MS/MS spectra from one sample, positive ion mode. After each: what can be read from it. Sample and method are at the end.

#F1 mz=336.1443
Big peaks [33-100%]: 208.097 [C11H14NO3+ (loss of C6H8O3)], 164.071 [C9H10NO2+ (loss of C8H12O4)], 138.092 [C8H12NO+ (loss of C9H10O5)]. Mid-size peaks [8-33%]: 336.145 [precursor], 304.118 [C16H18NO5+ (loss of CH4O)], 276.123 [C15H18NO4+ (loss of C2H4O2)], 258.113 [C15H16NO3+ (loss of C2H6O3)]. Small peaks [0-8%]: 286.107 [C16H16NO4+ (loss of CH6O2)], 190.087, 129.055 [C6H9O3+].
Interpretation: Ion formula C17H22NO6+; adduct and structure open. Estimated probability 0.94. RT 15.2 min.

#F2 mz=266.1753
Big peaks [33-100%]: 249.149 [C15H21O3+ (loss of NH3)]. Mid-size peaks [8-33%]: 266.175 [precursor], 248.165 [C15H22NO2+ (loss of H2O)], 231.138 [C15H19O2+ (loss of H2O + NH3)], 203.107 [C13H15O2+ (loss of C2H9NO)], 193.159 [C13H21O+ (loss of C2H3NO2)], 137.096 [C9H13O+ (loss of C6H11NO2)]. Small peaks [0-8%]: 203.143 [C14H19O+ (loss of CH5NO2)], 175.148 [C13H19+ (loss of C2H5NO3)], 111.044 [C6H7O2+ (loss of C9H17NO)].
Interpretation: Ion formula C15H24NO3+; adduct and structure open. Estimated probability 1.00. RT 15.5 min.

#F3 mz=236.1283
Big peaks [33-100%]: 219.102 [C13H15O3+ (loss of NH3)], 201.091 [C13H13O2+ (loss of H2O + NH3)], 175.112 [C12H15O+ (loss of CH3NO2)], 157.101 [C12H13+ (loss of CH5NO3)]. Mid-size peaks [8-33%]: 208.170, 194.118 [C11H16NO2+ (loss of C2H2O)], 159.065, 134.097. Small peaks [0-8%]: 218.190, 176.107 [C11H14NO+ (loss of C2H4O2)].
Interpretation: Ion formula C13H18NO3+; adduct and structure open. Estimated probability 1.00. RT 15.0 min.

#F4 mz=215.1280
Big peaks [33-100%]: 151.112 [C10H15O+ (loss of CH2O2 + H2O)], 133.101 [C10H13+ (loss of CH6O4)], 109.101 [C8H13+ (loss of C3H6O4)]. Mid-size peaks [8-33%]: 215.128 [precursor], 169.122 [C10H17O2+ (loss of CH2O2)], 127.112, 123.117 [C9H15+ (loss of C2H4O4)], 107.086 [C8H11+ (loss of C3H8O4)], 91.054 [C7H7+ (loss of C4H12O4)], 81.070 [C6H9+ (loss of C5H10O4)].
Interpretation: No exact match. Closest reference: 3-hydroxy-4-decenoic acid, CCCCCC=CC(O)CC(=O)O ([M+H-H2O]+ 169.1223), shifted by +46.0055 (+CH2O2). That gives C11H19O4+. The scaffold is a hypothesis. RT 14.9 min.

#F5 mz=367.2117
Big peaks [33-100%]: 349.201 [C20H29O5+ (loss of H2O)], 321.206 [C19H29O4+ (loss of CH2O2)], 303.196 [C19H27O3+ (loss of CH2O2 + H2O)]. Mid-size peaks [8-33%]: 367.210 [precursor], 319.191 [C19H27O4+ (loss of CH4O2)], 285.185 [C19H25O2+ (loss of CH6O4)]. Small peaks [0-8%]: 331.190 [C20H27O4+ (loss of 2 H2O)], 275.201 [C18H27O2+ (loss of C2H4O4)], 189.128 [C13H17O+ (loss of C7H14O5)], 133.065 [C9H9O+].
Interpretation: Likely formula C20H30O6 ([M+H]+, ion C20H31O6+). Estimated probability 0.91. RT 14.9 min.

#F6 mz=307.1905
Big peaks [33-100%]: 289.180 [C18H25O3+ (loss of H2O)], 271.169 [C18H23O2+ (loss of 2 H2O)]. Mid-size peaks [8-33%]: 307.189 [precursor], 261.185 [C17H25O2+ (loss of CH2O2)], 253.160 [C18H21O+ (loss of 3 H2O)], 243.175 [C17H23O+ (loss of CH2O2 + H2O)], 199.112, 177.091 [C11H13O2+ (loss of C7H14O2)], 159.081 [C11H11O+ (loss of C7H16O3)], 133.101 [C10H13+ (loss of C8H14O4)].
Interpretation: Ion formula C18H27O4+; adduct and structure open. Estimated probability 1.00. RT 15.1 min.

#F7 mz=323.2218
Big peaks [33-100%]: 323.222 [precursor], 305.211 [C19H29O3+ (loss of H2O)], 305.175, 291.196 [C18H27O3+ (loss of CH4O)], 287.164, 273.185 [C18H25O2+ (loss of CH6O2)], 123.081 [C8H11O+], 95.049 [C6H7O+], 81.070 [C6H9+]. Mid-size peaks [8-33%]: 121.101.
Interpretation: Ion formula probably C19H31O4+. Estimated probability 0.84. RT 15.0 min.

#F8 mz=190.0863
Big peaks [33-100%]: 190.086 [precursor], 162.092 [C10H12NO+ (loss of CO)], 155.107. Mid-size peaks [8-33%]: 121.065 [C8H9O+ (loss of C3H3NO)]. Small peaks [0-8%]: 175.063, 159.102, 147.068 [C9H9NO+•], 137.096, 109.101, 95.086.
Interpretation: Ion formula C11H12NO2+; adduct and structure open. Estimated probability 0.99. RT 15.1 min.

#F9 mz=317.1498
Big peaks [33-100%]: 317.150 [precursor]. Mid-size peaks [8-33%]: 299.139 [C17H19N2O3+ (loss of H2O)], 289.155 [C16H21N2O3+ (loss of CO)], 271.144 [C16H19N2O2+ (loss of CH2O2)]. Small peaks [0-8%]: 302.043, 287.897, 271.109, 257.129 [C15H17N2O2+ (loss of C2H4O2)], 198.186, 121.101.
Interpretation: Likely formula C17H20N2O4 ([M+H]+, ion C17H21N2O4+). Estimated probability 0.86. RT 14.9 min.

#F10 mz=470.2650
Big peaks [33-100%]: 470.265 [precursor], 408.217 [C25H30NO4+ (loss of CH6N2O)], 317.150 [C17H21N2O4+ (loss of C9H15NO)], 257.129 [C15H17N2O2+]. Mid-size peaks [8-33%]: 453.238 [C26H33N2O5+ (loss of NH3)], 425.244 [C25H33N2O4+ (loss of CH3NO)], 421.213 [C25H29N2O4+ (loss of CH7NO)], 285.124 [C16H17N2O3+ (loss of C10H19NO2)]. Small peaks [0-8%]: 393.218 [C24H29N2O3+ (loss of C2H7NO2)], 348.195.
Interpretation: Ion formula C26H36N3O5+; adduct and structure open. Estimated probability 0.92. RT 15.5 min.

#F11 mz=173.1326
Big peaks [33-100%]: 173.133 [precursor], 95.086 [C7H11+ (loss of C6H6)]. Mid-size peaks [8-33%]: 145.101 [C11H13+ (loss of C2H4)], 131.086 [C10H11+ (loss of C3H6)], 109.101 [C8H13+ (loss of C5H4)], 67.054 [C5H7+ (loss of C8H10)]. Small peaks [0-8%]: 158.109 [C12H14+•], 155.107, 117.091, 113.060.
Interpretation: Ion formula C13H17+; adduct and structure open. Estimated probability 0.99. RT 15.0 min.

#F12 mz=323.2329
Big peaks [33-100%]: 323.234 [precursor], 263.201 [C17H27O2+ (loss of CH4N2O)], 211.144 [C11H19N2O2+ (loss of C7H12O)]. Mid-size peaks [8-33%]: 193.159 [C13H21O+ (loss of C5H10N2O2)], 151.112 [C10H15O+ (loss of C8H16N2O2)], 141.102 [C7H13N2O+ (loss of C11H18O2)], 113.096 [C7H13O+], 107.086 [C8H11+]. Small peaks [0-8%]: 305.224, 175.148 [C13H19+ (loss of C5H12N2O3)].
Interpretation: Likely formula C18H30N2O3 ([M+H]+, ion C18H31N2O3+). Estimated probability 0.82. RT 15.5 min.

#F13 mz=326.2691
Big peaks [33-100%]: 326.269 [precursor]. Mid-size peaks [8-33%]: 268.228 [C16H30NO2+ (loss of C3H6O)], 186.149 [C10H20NO2+ (loss of C9H16O)], 100.112 [C6H14N+]. Small peaks [0-8%]: 308.141, 291.160, 184.133 [C10H18NO2+ (loss of C9H18O)], 154.123 [C9H16NO+ (loss of C10H20O2)], 111.081 [C7H11O+], 109.101 [C8H13+].
Interpretation: Ion formula C19H36NO3+; adduct and structure open. Estimated probability 0.99. RT 14.8 min.

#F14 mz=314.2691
Big peaks [33-100%]: 158.118 [C8H16NO2+ (loss of C10H20O)]. Mid-size peaks [8-33%]: 314.269 [precursor], 140.107 [C8H14NO+ (loss of C10H22O2)]. Small peaks [0-8%]: 97.101, 95.086 [C7H11+].
Interpretation: Ion formula C18H36NO3+; adduct and structure open. Estimated probability 1.00. RT 15.3 min.

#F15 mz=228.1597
Big peaks [33-100%]: 183.138 [C11H19O2+ (loss of CH3NO)], 151.112 [C10H15O+ (loss of C2H7NO2)], 133.101 [C10H13+ (loss of C2H9NO3)]. Mid-size peaks [8-33%]: 228.160 [precursor], 211.133 [C12H19O3+ (loss of NH3)], 196.134 [C11H18NO2+ (loss of CH4O)], 179.107 [C11H15O2+ (loss of CH7NO)], 168.138 [C10H18NO+ (loss of C2H4O2)], 109.101 [C8H13+ (loss of C4H9NO3)], 107.086 [C8H11+ (loss of C4H11NO3)].
Interpretation: Ion formula C12H22NO3+; adduct and structure open. Estimated probability 1.00. RT 15.6 min.

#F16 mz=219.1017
Big peaks [33-100%]: 219.102 [precursor], 201.091 [C13H13O2+ (loss of H2O)], 175.112 [C12H15O+ (loss of CO2)], 157.101 [C12H13+ (loss of CH2O3)]. Mid-size peaks [8-33%]: 183.081 [C13H11O+ (loss of 2 H2O)], 173.096 [C12H13O+ (loss of CH2O2)], 142.078 [C11H10+•]. Small peaks [0-8%]: 145.101 [C11H13+ (loss of C2H2O3)], 131.086 [C10H11+ (loss of C3H4O3)], 129.070.
Interpretation: Ion formula C13H15O3+; adduct and structure open. Estimated probability 1.00. RT 14.9 min.

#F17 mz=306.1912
Big peaks [33-100%]: 239.128 [C13H19O4+ (loss of CH9NO2)], 207.102 [C12H15O3+ (loss of C2H13NO3)]. Mid-size peaks [8-33%]: 289.165 [C14H25O6+ (loss of NH3)], 271.153, 225.112 [C12H17O4+ (loss of C2H11NO2)], 211.133 [C12H19O3+ (loss of C2H9NO3)], 189.113 [C9H17O4+ (loss of C5H11NO2)], 179.107 [C11H15O2+ (loss of C3H13NO4)], 133.101 [C10H13+ (loss of C4H15NO6)], 125.096 [C8H13O+ (loss of C6H15NO5)].
Interpretation: Likely formula C14H24O6 ([M+NH4]+, ion C14H28NO6+). Estimated probability 0.99. RT 15.4 min.

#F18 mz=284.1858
Big peaks [33-100%]: 267.159 [C15H23O4+ (loss of NH3)], 249.149 [C15H21O3+ (loss of H2O + NH3)], 109.101 [C8H13+ (loss of C7H13NO4)]. Mid-size peaks [8-33%]: 231.138 [C15H19O2+ (loss of 2 H2O + NH3)], 221.154 [C14H21O2+ (loss of CH5NO2)], 207.138 [C13H19O2+ (loss of C2H7NO2)], 189.128 [C13H17O+ (loss of C2H9NO3)], 183.102 [C10H15O3+ (loss of C5H11NO)], 150.100, 127.112 [C8H15O+ (loss of C7H11NO3)].
Interpretation: Likely formula C15H22O4 ([M+NH4]+, ion C15H26NO4+). Estimated probability 0.96. RT 15.1 min.

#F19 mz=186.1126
Big peaks [33-100%]: 126.091 [C7H12NO+ (loss of C2H4O2)]. Mid-size peaks [8-33%]: 168.102 [C9H14NO2+ (loss of H2O)], 84.045 [C4H6NO+ (loss of C5H10O2)]. Small peaks [0-8%]: 144.139, 144.102 [C7H14NO2+ (loss of C2H2O)], 107.086.
Interpretation: Ion formula C9H16NO3+; adduct and structure open. Estimated probability 0.99. RT 15.0 min.

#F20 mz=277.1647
Big peaks [33-100%]: 235.169, 227.128 [C12H19O4+ (loss of CH6O2)], 209.118 [C12H17O3+ (loss of CH8O3)], 203.128 [C10H19O4+ (loss of C3H6O2)], 177.091 [C11H13O2+ (loss of C2H12O4)], 167.107 [C10H15O2+ (loss of C3H10O4)], 149.096 [C10H13O+ (loss of C3H12O5)], 139.112 [C9H15O+ (loss of C4H10O5)], 125.096 [C8H13O+ (loss of C5H12O5)], 121.101.
Interpretation: Likely formula C13H24O6 ([M+H]+, ion C13H25O6+). Estimated probability 0.93. RT 14.8 min.

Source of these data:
Listed for the study as a whole: Synechococcus, environmental samples
Mass spectrometer: Q Exactive HF
Study design: Interlaboratory comparison of LC-MS/MS analysis of marine dissolved organic matter (DOM) and an algae extract. Samples include an algae extract, a marine DOM sample, and mixtures of the two at different ratios, with QC mix and water blanks.
Preparation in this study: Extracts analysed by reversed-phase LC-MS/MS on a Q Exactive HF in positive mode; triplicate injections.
This injection: method: positive mode LC-MS/MS, Q Exactive HF; material: algae extract
Project: DOM Interlab-LCMS 2021 - Lab24
